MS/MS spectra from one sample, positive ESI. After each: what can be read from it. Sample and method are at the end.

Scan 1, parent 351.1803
287.1643:100[C18H23O3+ loss of CH2O2 + H2O] 333.1699:98[C19H25O5+ loss of H2O] 351.1785:73[precursor] 315.1592:66[C19H23O4+ loss of 2 H2O] 305.1748:56[C18H25O4+ loss of CH2O2] 245.1537:54[C16H21O2+] 269.1539:52[C18H21O2+ loss of CH6O4] 259.1695:48[C17H23O2+ loss of C2H4O4] 159.1171:45[C12H15+] 121.1012:45[C9H13+] 185.1326:42[C14H17+] 333.1330:38 203.1070:38[C13H15O2+] 305.1384:36[C17H21O5+ loss of C2H6O] 133.1011:36[C10H13+] 107.0858:35[C8H11+] 171.1169:35[C13H15+] 245.1178:34[C15H17O3+]
Annotation?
C19H27O6+; most likely C19H26O6 as [M+H]+. No structure assigned. Retention time: 410 s.

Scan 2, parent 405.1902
405.1900:100[precursor] 387.1804:29[C22H27O6+ loss of H2O] 341.1752:20[C21H25O4+ loss of CH2O2 + H2O] 369.1696:15[C22H25O5+ loss of 2 H2O] 359.1861:15[C21H27O5+ loss of CH2O2] 313.1796:13[C20H25O3+ loss of C2H4O4] 323.1634:13[C21H23O3+ loss of CH6O4] 121.1010:13[C9H13+] 171.1171:10[C13H15+] 157.1015:10[C12H13+] 107.0856:10[C8H11+] 119.0855:10[C9H11+] 299.1635:9[C19H23O3+] 133.1011:9[C10H13+] 387.1409:9 327.1593:9[C20H23O4+ loss of C2H6O3] 239.1432:9[C17H19O+] 95.0856:8[C7H11+]
Annotation?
C22H29O7+; most likely C22H28O7 as [M+H]+. No structure assigned. Retention time: 415 s.

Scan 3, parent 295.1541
231.1381:100[C15H19O2+ loss of CH2O2 + H2O] 121.1012:78[C9H13+] 277.1436:73[C16H21O4+ loss of H2O] 259.1330:62[C16H19O3+ loss of 2 H2O] 295.1532:60[precursor] 191.1069:43[C12H15O2+] 249.1483:42[C15H21O3+ loss of CH2O2] 189.1274:39[C13H17O+] 173.0963:36[C12H13O+] 213.1271:33[C15H17O+ loss of CH6O4] 161.1326:33[C12H17+] 207.1379:32[C13H19O2+ loss of C3H4O3] 107.0854:31[C8H11+] 119.0856:31[C9H11+] 97.0285:31[C5H5O2+] 157.0497:31[C7H9O4+] 175.1119:30[C12H15O+] 111.0442:28[C6H7O2+]
Annotation?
C16H23O5+; most likely C16H22O5 as [M+H]+. No structure assigned. Retention time: 416 s.

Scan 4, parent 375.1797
375.1792:100[precursor] 357.1700:30[C21H25O5+ loss of H2O] 329.1751:22[C20H25O4+ loss of CH2O2] 311.1640:15[C20H23O3+ loss of CH2O2 + H2O] 283.1693:12[C19H23O2+ loss of C2H4O4] 339.1590:11[C21H23O4+ loss of 2 H2O] 357.1317:11 269.1539:10[C18H21O2+] 297.1490:10[C19H21O3+ loss of C2H6O3] 119.0856:9[C9H11+] 183.1168:9[C14H15+] 255.1381:9[C17H19O2+] 157.1011:9[C12H13+] 133.1015:8[C10H13+] 197.1327:8[C15H17+] 145.1014:8[C11H13+] 171.1168:7[C13H15+] 109.0649:7[C7H9O+]
Which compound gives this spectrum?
Ion formula C21H27O6+; adduct and structure open. Retention time: 418 s.

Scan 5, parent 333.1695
333.1691:100[precursor] 315.1593:53[C19H23O4+ loss of H2O] 287.1645:43[C18H23O3+ loss of CH2O2] 269.1538:40[C18H21O2+ loss of CH2O2 + H2O] 241.1588:24[C17H21O+ loss of C2H4O4] 297.1487:22[C19H21O3+ loss of 2 H2O] 227.1436:21[C16H19O+] 273.1482:19[C17H21O3+ loss of C2H4O2] 157.1013:18[C12H13+] 185.1325:17[C14H17+] 159.1166:17[C12H15+] 171.1168:17[C13H15+] 315.1954:17 315.1228:17 213.1280:16[C15H17O+] 255.1380:16[C17H19O2+ loss of C2H6O3] 241.1221:16[C16H17O2+ loss of C3H8O3] 119.0856:15[C9H11+]
What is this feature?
Ion formula C19H25O5+; adduct and structure open. Retention time: 420 s.

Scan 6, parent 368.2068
333.1693:100[C19H25O5+ loss of H2O + NH3] 287.1641:86[C18H23O3+ loss of CH7NO3] 101.0597:80[C5H9O2+] 351.1810:60[C19H27O6+ loss of NH3] 305.1750:36[C18H25O4+ loss of CH5NO2] 315.1590:34[C19H23O4+ loss of 2 H2O + NH3] 351.1428:28 259.1694:19[C17H23O2+] 333.1322:19 327.1570:18 305.1384:17[C17H21O5+ loss of C2H9NO] 368.2096:16[precursor] 269.1537:16[C18H21O2+ loss of CH9NO4] 245.1546:14[C16H21O2+] 291.1594:14[C17H23O4+ loss of C2H7NO2] 241.1593:13[C17H21O+] 273.1484:12[C17H21O3+ loss of C2H9NO3] 205.1233:11[C13H17O2+]
What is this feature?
C19H30NO6+; most likely C19H26O6 as [M+NH4]+. No structure assigned. Retention time: 424 s.

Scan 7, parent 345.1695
345.1685:100[precursor] 327.1581:20[C20H23O4+ loss of H2O] 299.1633:20[C19H23O3+ loss of CH2O2] 281.1530:13[C19H21O2+ loss of CH2O2 + H2O] 327.1202:10 285.1484:9[C18H21O3+ loss of C2H4O2] 239.1437:8[C17H19O+] 157.1008:7[C12H13+] 171.1165:7[C13H15+] 309.1470:7 257.1535:7[C17H21O2+ loss of C3H4O3] 327.1947:7 271.1692:6[C18H23O2+ loss of C2H2O3] 197.1322:6[C15H17+] 187.1112:6[C13H15O+] 281.1175:6[C18H17O3+ loss of C2H8O2] 183.1165:5[C14H15+] 253.1585:5[C18H21O+ loss of C2H4O4]
Which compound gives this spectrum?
Ion formula C20H25O5+; adduct and structure open. Retention time: 424 s.

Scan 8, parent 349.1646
349.1635:100[precursor] 331.1539:57[C19H23O5+ loss of H2O] 303.1594:52[C18H23O4+ loss of CH2O2] 285.1488:47[C18H21O3+ loss of CH2O2 + H2O] 331.1908:42 257.1540:36[C17H21O2+ loss of C2H4O4] 243.1389:32[C16H19O2+] 313.1803:29 285.1852:29 313.1436:28[C19H21O4+ loss of 2 H2O] 303.1956:23 171.1171:22[C13H15+] 239.1433:22[C17H19O+] 229.1228:21[C15H17O2+] 197.1323:21[C15H17+] 267.1383:19[C18H19O2+ loss of CH6O4] 185.1327:19[C14H17+] 215.1429:19[C15H19O+]
What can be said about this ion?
C19H25O6+; most likely C19H24O6 as [M+H]+. No structure assigned. Retention time: 427 s.

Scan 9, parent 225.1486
109.1012:100[C8H13+] 225.1482:32[precursor] 149.0961:28[C10H13O+ loss of C3H8O2] 165.0911:24[C10H13O2+ loss of C3H8O] 121.1012:21[C9H13+] 147.1168:21[C11H15+ loss of C2H6O3] 207.1380:20[C13H19O2+ loss of H2O] 189.1273:17[C13H17O+ loss of 2 H2O] 107.0855:15[C8H11+] 165.1275:14[C11H17O+ loss of C2H4O2] 95.0855:11[C7H11+] 161.1327:10[C12H17+ loss of CH2O2 + H2O] 81.0700:9[C6H9+] 119.0856:8[C9H11+] 85.0649:8[C5H9O+] 99.0441:7[C5H7O2+] 137.0961:7[C9H13O+ loss of C4H8O2] 93.0699:7[C7H9+]
What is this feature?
C13H21O3+; most likely C13H20O3 as [M+H]+. No structure assigned. Retention time: 427 s.

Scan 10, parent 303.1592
303.1596:100[precursor] 257.1538:41[C17H21O2+ loss of CH2O2] 285.1491:40[C18H21O3+ loss of H2O] 171.1169:21[C13H15+] 157.1013:20[C12H13+] 243.1379:18[C16H19O2+ loss of C2H4O2] 285.1183:17 197.1324:16[C15H17+] 145.1010:15[C11H13+] 239.1425:14[C17H19O+ loss of CH2O2 + H2O] 133.1011:14[C10H13+] 201.1268:13[C14H17O+] 211.1481:13[C16H19+ loss of C2H4O4] 229.1584:13[C16H21O+ loss of C2H2O3] 215.1432:13[C15H19O+ loss of C3H4O3] 183.1167:13[C14H15+] 215.1065:12[C14H15O2+ loss of C4H8O2] 175.1119:11[C12H15O+]
What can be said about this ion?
Ion formula C18H23O4+; adduct and structure open. Retention time: 427 s.

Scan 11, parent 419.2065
419.2088:100[precursor] 355.1906:47[C22H27O4+ loss of CH2O2 + H2O] 401.2011:42 401.1573:36 383.1870:30 337.1801:29[C22H25O3+ loss of CH6O4] 171.1169:26[C13H15+] 107.0857:24[C8H11+] 119.0855:23[C9H11+] 109.0647:22[C7H9O+] 157.1014:21[C12H13+] 203.1070:21[C13H15O2+] 121.1011:20[C9H13+] 373.2026:20 327.1598:19[C20H23O4+ loss of C3H8O3] 145.1013:19[C11H13+] 173.0963:19[C12H13O+] 355.1525:18
What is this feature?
Ion formula C23H31O7+; adduct and structure open. Retention time: 428 s.

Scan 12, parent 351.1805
101.0598:100[C5H9O2+] 333.1705:11[C19H25O5+ loss of H2O] 287.1643:11[C18H23O3+ loss of CH2O2 + H2O] 351.1784:10[precursor] 315.1592:8[C19H23O4+ loss of 2 H2O] 305.1754:7[C18H25O4+ loss of CH2O2] 259.1698:6[C17H23O2+ loss of C2H4O4] 269.1532:5[C18H21O2+ loss of CH6O4] 227.1431:5[C16H19O+] 145.1012:5[C11H13+] 121.1011:4[C9H13+] 119.0856:4 95.0855:4 245.1554:4 185.1323:4 241.1595:4 291.1588:4 159.1163:4
What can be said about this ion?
C19H27O6+; most likely C19H26O6 as [M+H]+. No structure assigned. Retention time: 433 s.

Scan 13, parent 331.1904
313.1802:100[C20H25O3+ loss of H2O] 331.1905:94[precursor] 285.1851:47[C19H25O2+ loss of CH2O2] 313.1434:26 285.1490:24[C18H21O3+ loss of C2H6O] 157.1014:20[C12H13+] 225.1279:18[C16H17O+] 171.1170:18[C13H15+] 267.1391:16 295.1692:16[C20H23O2+ loss of 2 H2O] 199.1485:16[C15H19+] 267.1744:16[C19H23O+ loss of CH2O2 + H2O] 107.0856:15[C8H11+] 183.1170:14[C14H15+] 313.1072:13 257.1548:13 197.1326:13[C15H17+] 169.1007:13[C13H13+]
Annotation?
Ion formula C20H27O4+; adduct and structure open. Retention time: 437 s.

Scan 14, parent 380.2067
363.1811:100[C20H27O6+ loss of NH3] 345.1699:99[C20H25O5+ loss of H2O + NH3] 317.1754:50[C19H25O4+ loss of CH5NO2] 299.1647:46[C19H23O3+ loss of CH7NO3] 327.1593:38[C20H23O4+ loss of 2 H2O + NH3] 271.1689:26[C18H23O2+] 303.1595:20[C18H23O4+ loss of C2H7NO2] 317.1388:20[C18H21O5+ loss of C2H9NO] 281.1540:20[C19H21O2+ loss of CH9NO4] 185.1326:18[C14H17+] 363.1424:18 345.1324:18 257.1537:16[C17H21O2+] 213.1278:15[C15H17O+] 285.1496:14[C18H21O3+ loss of C2H9NO3] 253.1597:13[C18H21O+] 339.1582:12 121.1013:12[C9H13+]
Identity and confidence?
C20H30NO6+; most likely C20H26O6 as [M+NH4]+. No structure assigned. Retention time: 438 s.

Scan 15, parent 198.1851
198.1853:100[precursor] 163.1482:85[C12H19+ loss of H2O + NH3] 83.0857:69[C6H11+] 97.1013:51[C7H13+] 181.1587:46[C12H21O+ loss of NH3] 91.0543:42 107.0856:36[C8H11+ loss of C4H13NO] 81.0700:33[C6H9+] 100.0757:27[C5H10NO+ loss of C7H14] 121.1012:25[C9H13+ loss of C3H11NO] 95.0855:24[C7H11+] 114.0915:23[C6H12NO+ loss of C6H12] 97.0647:19[C6H9O+] 111.0805:19[C7H11O+ loss of C5H13N] 125.0962:16[C8H13O+ loss of C4H11N] 135.1166:15[C10H15+ loss of C2H9NO] 93.0699:14[C7H9+] 86.0601:12[C4H8NO+]
Best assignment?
Level 3: related to the [M+H-H2O]+ ion of 3-hydroxylauric acid, CCCCCCCCCC(O)CC(=O)O, with +HN -O (-0.9840 Da). That gives C12H24NO+. Suggests O replaced by NH (such as acid to amide). The formula is firmer than the structure. Retention time: 445 s.

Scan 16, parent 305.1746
173.0961:100[C12H13O+] 305.1746:76[precursor] 287.1643:54[C18H23O3+ loss of H2O] 245.1538:39[C16H21O2+ loss of C2H4O2] 259.1696:29[C17H23O2+ loss of CH2O2] 241.1590:24[C17H21O+ loss of CH2O2 + H2O] 159.1168:22[C12H15+] 157.1010:20[C12H13+] 269.1541:19[C18H21O2+ loss of 2 H2O] 171.1170:18[C13H15+] 227.1430:17[C16H19O+ loss of C2H6O3] 145.1012:16[C11H13+] 185.1326:15[C14H17+] 287.1279:14 201.1276:14[C14H17O+] 119.0854:13[C9H11+] 287.0809:13 133.1012:13[C10H13+]
Best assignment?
Ion formula C18H25O4+; adduct and structure open. Retention time: 445 s.

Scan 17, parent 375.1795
375.1786:100[precursor] 357.1696:13[C21H25O5+ loss of H2O] 311.1648:8[C20H23O3+ loss of CH2O2 + H2O] 329.1741:8[C20H25O4+ loss of CH2O2] 339.1587:7[C21H23O4+ loss of 2 H2O] 357.1314:5 269.1540:5[C18H21O2+] 357.2070:5 283.1697:5[C19H23O2+ loss of C2H4O4] 171.1167:4[C13H15+] 123.0805:4[C8H11O+] 109.0649:4[C7H9O+] 119.0855:4[C9H11+] 315.1598:3[C19H23O4+ loss of C2H4O2] 311.2007:3 131.0856:3[C10H11+] 157.1013:3[C12H13+] 197.1332:3[C15H17+]
What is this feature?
Ion formula C21H27O6+; adduct and structure open. Retention time: 446 s.

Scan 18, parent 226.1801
226.1802:100[precursor] 180.1746:85[C12H22N+ loss of CH2O2] 163.1481:38[C12H19+ loss of CH5NO2] 81.0700:31[C6H9+] 83.0856:28[C6H11+] 95.0855:28[C7H11+] 107.0855:23[C8H11+] 121.1011:20[C9H13+] 97.1012:19[C7H13+] 93.0699:14[C7H9+] 181.1585:13[C12H21O+ loss of CH3NO] 173.1325:11[C13H17+ loss of 2 H2O + NH3] 208.1694:11[C13H22NO+ loss of H2O] 198.1852:10 124.1121:10[C8H14N+] 111.0804:9[C7H11O+] 97.0648:9[C6H9O+] 79.0544:7[C6H7+]
Identity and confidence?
Level 3: related to the [M+H-H2O]+ ion of Brassylic acid, O=C(O)CCCCCCCCCCCC(=O)O, with +HN -O (-0.9840 Da). That gives C13H24NO2+. Probably O replaced by NH (such as acid to amide); the site is not known. Treat the relationship as a lead only. Retention time: 448 s.

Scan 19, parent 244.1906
226.1801:100[C13H24NO2+ loss of H2O] 180.1745:32[C12H22N+ loss of CH2O2 + H2O] 163.1480:16[C12H19+ loss of CH7NO3] 81.0700:9[C6H9+] 95.0854:8[C7H11+] 83.0856:7[C6H11+] 107.0854:7[C8H11+] 208.1694:7[C13H22NO+ loss of 2 H2O] 121.1011:6[C9H13+] 181.1585:6[C12H21O+ loss of CH5NO2] 198.1851:6[C12H24NO+ loss of CH2O2] 97.1011:6[C7H13+] 173.1324:5[C13H17+ loss of H9NO3] 93.0698:4
Annotation?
C13H26NO3+; most likely C13H25NO3 as [M+H]+. No structure assigned. Class: Fatty Acyls. Retention time: 448 s.
Candidates for C13H25NO3 [M+H]+, with the chance of each: 13-amino-13-oxotridecanoic acid, NC(=O)CCCCCCCCCCCC(=O)O (in silico) 21% | other 79%

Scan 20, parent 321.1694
321.1698:100[precursor] 303.1593:68[C18H23O4+ loss of H2O] 257.1540:61[C17H21O2+ loss of CH2O2 + H2O] 275.1643:47[C17H23O3+ loss of CH2O2] 285.1482:29[C18H21O3+ loss of 2 H2O] 215.1432:26[C15H19O+] 243.1382:24[C16H19O2+ loss of C2H6O3] 229.1583:24[C16H21O+ loss of C2H4O4] 145.1010:23[C11H13+] 159.1170:23[C12H15+] 171.1169:23[C13H15+] 119.0856:22[C9H11+] 261.1490:22[C16H21O3+ loss of C2H4O2] 173.1327:22[C13H17+] 107.0855:21[C8H11+] 133.1016:21[C10H13+] 187.1117:20[C13H15O+] 157.1014:19[C12H13+]
Best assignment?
C18H25O5+; most likely C18H24O5 as [M+H]+. No structure assigned. Retention time: 449 s.

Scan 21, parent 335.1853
335.1852:100[precursor] 317.1754:81[C19H25O4+ loss of H2O] 271.1694:59[C18H23O2+ loss of CH2O2 + H2O] 317.1379:49 289.1800:45[C18H25O3+ loss of CH2O2] 299.1644:44[C19H23O3+ loss of 2 H2O] 289.1443:38[C17H21O4+ loss of C2H6O] 157.1012:31[C12H13+] 133.1009:31[C10H13+] 95.0855:28[C7H11+] 229.1217:28[C15H17O2+] 119.0858:26[C9H11+] 107.0857:26[C8H11+] 145.1013:25[C11H13+] 271.1335:25[C17H19O3+ loss of C2H8O2] 121.1011:25[C9H13+] 187.1484:24[C14H19+] 159.1171:23[C12H15+]
Annotation?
Ion formula C19H27O5+; adduct and structure open. Retention time: 452 s.

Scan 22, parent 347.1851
347.1852:100[precursor] 329.1750:52[C20H25O4+ loss of H2O] 283.1693:46[C19H23O2+ loss of CH2O2 + H2O] 301.1799:39[C19H25O3+ loss of CH2O2] 311.1648:30[C20H23O3+ loss of 2 H2O] 329.1378:25 301.1431:21[C18H21O4+ loss of C2H6O] 241.1595:21[C17H21O+] 159.1169:19[C12H15+] 157.1014:18[C12H13+] 133.1014:18[C10H13+] 255.1748:18[C18H23O+ loss of C2H4O4] 171.1173:17[C13H15+] 269.1536:16[C18H21O2+ loss of C2H6O3] 119.0855:16[C9H11+] 197.1334:16[C15H17+] 107.0855:16[C8H11+] 241.1223:16[C16H17O2+]
Best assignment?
Ion formula C20H27O5+; adduct and structure open. Retention time: 456 s.

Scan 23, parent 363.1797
363.1794:100[precursor] 345.1697:65[C20H25O5+ loss of H2O] 299.1646:61[C19H23O3+ loss of CH2O2 + H2O] 317.1751:49[C19H25O4+ loss of CH2O2] 327.1594:45[C20H23O4+ loss of 2 H2O] 173.1327:38[C13H17+] 257.1537:36[C17H21O2+] 271.1697:31[C18H23O2+ loss of C2H4O4] 281.1541:31[C19H21O2+ loss of CH6O4] 145.1013:29[C11H13+] 159.1174:27[C12H15+] 345.2073:27 303.1596:26[C18H23O4+ loss of C2H4O2] 285.1481:25[C18H21O3+ loss of C2H6O3] 157.1015:24[C12H13+] 131.0857:22[C10H11+] 171.1171:22[C13H15+] 225.1282:22[C16H17O+]
Identity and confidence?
C20H27O6+; most likely C20H26O6 as [M+H]+. No structure assigned. Retention time: 457 s.

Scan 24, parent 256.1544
163.0755:100[C10H11O2+ loss of C3H11NO2] 105.0336:47[C7H5O+] 117.0911:10[C6H13O2+] 239.1278:3
Best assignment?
Ion formula C13H22NO4+; adduct and structure open. Class: Benzene and substituted derivatives. Retention time: 459 s.

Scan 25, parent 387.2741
277.2168:100[C18H29O2+] 95.0855:48[C7H11+] 121.1012:46[C9H13+] 113.0962:44[C7H13O+] 295.2292:42 369.1689:41 93.0699:38[C7H9+] 85.1012:37[C6H13+] 149.0957:34[C10H13O+] 81.0700:31[C6H9+] 107.0856:31[C8H11+] 119.0856:29[C9H11+] 139.1119:28[C9H15O+] 323.1640:26 341.1753:25 147.1170:25[C11H15+] 105.0700:24[C8H9+] 165.1276:24[C11H17O+]
Which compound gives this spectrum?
Ion formula C21H39O6+; adduct and structure open. Retention time: 460 s.

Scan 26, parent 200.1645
95.0855:100[C7H11+] 81.0700:99[C6H9+] 147.1168:52[C11H15+ loss of 2 H2O + NH3] 85.0649:48[C5H9O+] 165.1275:35[C11H17O+ loss of H2O + NH3] 183.1381:18[C11H19O2+ loss of NH3] 123.1168:16[C9H15+ loss of C2H7NO2] 119.0856:14[C9H11+ loss of C2H11NO2] 105.0699:14[C8H9+ loss of C3H13NO2] 121.1012:13[C9H13+ loss of C2H9NO2] 91.0543:10[C7H7+] 99.0804:9[C6H11O+] 116.1434:8[C7H18N+ loss of C4H4O2] 137.1325:8[C10H17+ loss of CH5NO2] 97.0648:8[C6H9O+] 83.0857:7[C6H11+] 79.0544:7[C6H7+] 128.9508:7
What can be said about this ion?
Ion formula C11H22NO2+; adduct and structure open. Retention time: 463 s.

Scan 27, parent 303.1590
303.1584:100[precursor] 257.1540:39[C17H21O2+ loss of CH2O2] 285.1489:35[C18H21O3+ loss of H2O] 239.1429:21[C17H19O+ loss of CH2O2 + H2O] 243.1380:20[C16H19O2+ loss of C2H4O2] 285.1852:19 157.1014:17[C12H13+] 197.1326:16[C15H17+] 159.1175:15[C12H15+] 145.1015:15[C11H13+] 133.1010:14[C10H13+] 201.1279:13[C14H17O+] 215.1432:13[C15H19O+ loss of C3H4O3] 187.1120:13[C13H15O+] 121.1013:13[C9H13+] 211.1481:13[C16H19+ loss of C2H4O4] 171.1169:12[C13H15+] 119.0856:12[C9H11+]
Which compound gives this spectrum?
Ion formula C18H23O4+; adduct and structure open. Retention time: 469 s.

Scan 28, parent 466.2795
448.2701:100[C25H38NO6+ loss of H2O] 466.2803:62[precursor] 102.0551:19[C4H8NO2+] 84.0445:11[C4H6NO+] 234.1493:9[C14H20NO2+] 124.0759:7[C7H10NO+] 142.0863:7[C7H12NO2+] 431.2056:6 413.1951:6 95.0857:4[C7H11+] 119.0857:4[C9H11+] 222.1492:4[C13H20NO2+] 385.2000:4 145.1010:4 107.0860:4 449.2230:3 125.0601:3 192.1385:3
Identity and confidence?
Ion formula C25H40NO7+; adduct and structure open. Retention time: 472 s.

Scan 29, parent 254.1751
116.0343:100[C4H6NO3+] 254.1751:84[precursor] 198.1125:73[C10H16NO3+ loss of C4H8] 83.0856:24[C6H11+] 163.0755:21 172.0968:17[C8H14NO3+ loss of C6H10] 105.0336:15[C7H5O+] 128.1070:14[C7H14NO+] 100.1121:13[C6H14N+] 109.1012:10[C8H13+] 98.0237:7[C4H4NO2+] 115.0754:5[C6H11O2+]
Which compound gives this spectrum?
Ion formula C14H24NO3+; adduct and structure open. Retention time: 474 s.

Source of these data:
Source given for the study: environmental samples
MS platform: Q Exactive
Preparation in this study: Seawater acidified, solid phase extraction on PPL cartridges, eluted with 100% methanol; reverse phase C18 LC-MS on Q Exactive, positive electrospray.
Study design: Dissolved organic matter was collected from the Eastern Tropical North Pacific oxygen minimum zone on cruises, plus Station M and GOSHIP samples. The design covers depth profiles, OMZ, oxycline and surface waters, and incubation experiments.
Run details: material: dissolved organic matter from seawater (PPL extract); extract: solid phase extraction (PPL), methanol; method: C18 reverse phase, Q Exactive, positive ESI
Dataset: Lab ETNP 2017 and 2018
